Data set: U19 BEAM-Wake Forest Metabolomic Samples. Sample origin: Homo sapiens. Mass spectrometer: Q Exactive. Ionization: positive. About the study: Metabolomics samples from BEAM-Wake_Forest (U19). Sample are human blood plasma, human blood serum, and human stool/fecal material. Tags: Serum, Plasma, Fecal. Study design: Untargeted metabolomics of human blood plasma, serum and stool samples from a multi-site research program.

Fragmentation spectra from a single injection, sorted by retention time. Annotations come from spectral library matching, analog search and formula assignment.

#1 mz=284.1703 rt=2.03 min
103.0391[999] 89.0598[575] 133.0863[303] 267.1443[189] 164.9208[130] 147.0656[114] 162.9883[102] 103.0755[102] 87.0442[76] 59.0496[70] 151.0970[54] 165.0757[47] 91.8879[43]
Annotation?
Likely formula C11H22O7 ([M+NH4]+, ion C11H26NO7+). Likely class: Carboxylic acids and derivatives.

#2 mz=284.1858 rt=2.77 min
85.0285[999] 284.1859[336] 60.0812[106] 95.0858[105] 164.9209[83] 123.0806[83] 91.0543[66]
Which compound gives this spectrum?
Composition C15H26NO4+; not identified further. Likely class: Fatty Acyls.

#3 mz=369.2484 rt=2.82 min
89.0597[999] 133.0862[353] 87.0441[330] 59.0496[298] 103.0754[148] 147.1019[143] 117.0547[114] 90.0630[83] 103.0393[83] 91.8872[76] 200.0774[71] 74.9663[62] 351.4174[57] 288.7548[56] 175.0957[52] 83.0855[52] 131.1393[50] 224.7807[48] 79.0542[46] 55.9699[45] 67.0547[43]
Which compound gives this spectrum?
Likely formula C17H36O8 ([M+H]+, ion C17H37O8+). Likely class: Organooxygen compounds.

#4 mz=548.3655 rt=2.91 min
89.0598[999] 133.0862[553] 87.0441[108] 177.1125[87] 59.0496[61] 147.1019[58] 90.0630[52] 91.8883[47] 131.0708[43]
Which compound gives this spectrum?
Likely formula C24H50O12 ([M+NH4]+, ion C24H54NO12+).
Possible structures for C24H50O12 [M+NH4]+ (probability): CCOCCOCCOCCOCCOCCOCCOCCOCCOCCOCCOCCO (in silico) 13%; something else 87%

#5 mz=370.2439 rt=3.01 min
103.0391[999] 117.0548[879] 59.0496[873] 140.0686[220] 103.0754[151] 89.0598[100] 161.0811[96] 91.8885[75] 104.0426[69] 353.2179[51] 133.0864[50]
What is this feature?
Likely formula C16H32O8 ([M+NH4]+, ion C16H36NO8+). Likely class: Carboxylic acids and derivatives.
Possible structures for C16H32O8 [M+NH4]+ (probability): CC(C)(C)OC(=O)COCCOCCOCCOCCOCCO 19%; something else 81%

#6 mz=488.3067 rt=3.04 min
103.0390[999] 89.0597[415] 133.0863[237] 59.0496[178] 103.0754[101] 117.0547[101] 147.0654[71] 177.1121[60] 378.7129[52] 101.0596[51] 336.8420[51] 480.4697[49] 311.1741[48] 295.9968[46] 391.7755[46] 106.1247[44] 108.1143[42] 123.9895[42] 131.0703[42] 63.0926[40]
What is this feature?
Likely formula C21H42O11 ([M+NH4]+, ion C21H46NO11+). Likely class: Carboxylic acids and derivatives.
Possible structures for C21H42O11 [M+NH4]+ (probability): CCOC(=O)COCCOCCOCCOCCOCCOCCOCCOCCOC 10%; CCOCCOCCOCCOCCOCCOCCOCCOCCOCC(=O)OC 5%; CC(C)(C)OC(=O)COCCOCCOCCOCCOCCOCCOCCOCO (in silico) 4%; something else 81%

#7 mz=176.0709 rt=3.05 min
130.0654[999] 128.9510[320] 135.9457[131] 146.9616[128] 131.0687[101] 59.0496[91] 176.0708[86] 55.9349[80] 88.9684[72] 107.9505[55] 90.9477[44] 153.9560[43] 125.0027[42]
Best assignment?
Indole-3-acetic acid, O=C(O)Cc1c[nH]c2ccccc12; C10H9NO2, [M+H]+. No standard was run. Likely class: Indoles and derivatives.
Possible structures for C10H9NO2 [M+H]+ (probability): Indole-3-acetic acid, O=C(O)Cc1c[nH]c2ccccc12 90%; something else 10%

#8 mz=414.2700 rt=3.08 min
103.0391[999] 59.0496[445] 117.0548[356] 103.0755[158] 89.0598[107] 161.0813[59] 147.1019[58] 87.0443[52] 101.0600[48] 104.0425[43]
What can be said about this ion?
Likely formula C18H36O9 ([M+NH4]+, ion C18H40NO9+). Likely class: Carboxylic acids and derivatives.
Possible structures for C18H36O9 [M+NH4]+ (probability): COC(=O)COCCOCCOCCOCCOCCOCCOC(C)C 24%; COCCOCCOCCOCCOCCOCCOCC(=O)OC(C)C (in silico) 3%; something else 73%

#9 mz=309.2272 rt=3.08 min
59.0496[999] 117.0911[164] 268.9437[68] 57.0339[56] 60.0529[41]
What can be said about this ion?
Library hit: PPG (5); C15H32O6; [M+H]+; CC(O)COC(C)COC(C)COC(C)COC(C)CO.

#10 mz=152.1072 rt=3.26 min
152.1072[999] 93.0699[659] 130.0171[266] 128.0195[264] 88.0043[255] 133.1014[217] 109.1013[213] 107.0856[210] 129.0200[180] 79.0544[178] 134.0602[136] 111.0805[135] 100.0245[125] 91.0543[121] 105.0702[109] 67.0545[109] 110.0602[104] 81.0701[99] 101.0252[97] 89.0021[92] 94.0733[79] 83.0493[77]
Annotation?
Composition C9H14NO+; not identified further.

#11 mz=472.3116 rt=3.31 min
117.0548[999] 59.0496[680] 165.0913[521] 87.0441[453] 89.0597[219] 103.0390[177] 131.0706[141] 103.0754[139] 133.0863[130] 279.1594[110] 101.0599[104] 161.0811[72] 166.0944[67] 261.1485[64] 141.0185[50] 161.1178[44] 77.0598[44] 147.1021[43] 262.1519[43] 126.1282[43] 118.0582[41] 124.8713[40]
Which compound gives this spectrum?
Likely formula C21H42O10 ([M+NH4]+, ion C21H46NO10+). Likely class: Carboxylic acids and derivatives.
Possible structures (probability): CCCCOCCOCCOCCOCCOCCOCCOCCOCC(=O)OC as [M+NH4]+ 23%; COCCOCCOCCOCCOCCOCCOCCOCC(=O)OC(C)(C)C as [M+NH4]+ 13%; COCCOCCOCCOCCOCCOCCOCCOCCOCCOCCN as [M+H]+ 6%; something else 58%

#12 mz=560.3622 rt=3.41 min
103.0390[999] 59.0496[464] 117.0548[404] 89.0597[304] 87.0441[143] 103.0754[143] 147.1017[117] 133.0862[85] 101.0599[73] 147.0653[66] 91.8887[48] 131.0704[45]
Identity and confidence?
Likely formula C25H50O12 ([M+NH4]+, ion C25H54NO12+). Likely class: Carboxylic acids and derivatives.
Possible structures for C25H50O12 [M+NH4]+ (probability): COCCOCCOCCOCCOCCOCCOCCOCCOCCOCC(=O)OC(C)(C)C 45%; CCCCOCCOCCOCCOCCOCCOCCOCCOCCOCCOCC(=O)OC 6%; something else 49%
